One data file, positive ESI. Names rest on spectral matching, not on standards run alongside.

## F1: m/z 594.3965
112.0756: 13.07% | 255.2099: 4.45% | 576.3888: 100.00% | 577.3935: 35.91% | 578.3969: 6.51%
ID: Best ion formula, uncertain: C33H56NO8+. Likely class: Steroids and steroid derivatives. Confidence 0.77. RT = 138 s.
Peak formulas, by exact mass: 112.0756: C6H10NO+ | 255.2099: C19H27+ | 576.3888: C33H54NO7+ (loss of H2O)

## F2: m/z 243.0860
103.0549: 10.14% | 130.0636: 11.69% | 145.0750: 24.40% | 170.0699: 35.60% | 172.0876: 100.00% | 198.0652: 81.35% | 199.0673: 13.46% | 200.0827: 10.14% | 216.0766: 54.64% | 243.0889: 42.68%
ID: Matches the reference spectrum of lumichrome. Formula C12H10N4O2, ion [M+H]+, structure Cc1cc2nc3[nH]c(=O)[nH]c(=O)c3nc2cc1C. Belongs to Organoheterocyclic compounds / Pteridines and derivatives. RT = 145 s.
Peak formulas, by exact mass: 103.0549: C8H7+ | 145.0750: C9H9N2+ (loss of C3H2N2O2) | 170.0699: C10H8N3+ (loss of C2H3NO2) | 198.0652: C11H8N3O+ (loss of CH3NO) | 216.0766: C11H10N3O2+ (loss of HCN) | 243.0889: C12H11N4O2+ precursor

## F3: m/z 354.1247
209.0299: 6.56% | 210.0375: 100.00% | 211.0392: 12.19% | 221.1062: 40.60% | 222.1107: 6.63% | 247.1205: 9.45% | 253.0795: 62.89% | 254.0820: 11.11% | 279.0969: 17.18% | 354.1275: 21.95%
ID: C19H20N3O2S+; most likely C19H19N3O2S as [M+H]+. No structure assigned. Likely class: Benzothiazepines. Confidence 1.00. RT = 161 s.
Ranked candidates for C19H19N3O2S [M+H]+: 21% O=C(O)CN1CCN(C2=Nc3ccccc3Sc3ccccc32)CC1 (in silico) | 79% other
Peak formulas, by exact mass: 210.0375: C13H8NS+ | 221.1062: C15H13N2+ | 253.0795: C15H13N2S+ | 354.1275: C19H20N3O2S+ precursor

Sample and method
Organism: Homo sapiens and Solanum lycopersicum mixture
Instrument: maXis
Material: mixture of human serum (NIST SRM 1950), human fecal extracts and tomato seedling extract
Extract: 70/30 methanol/water, SPE Oasis HLB
Serum percent: 20
Data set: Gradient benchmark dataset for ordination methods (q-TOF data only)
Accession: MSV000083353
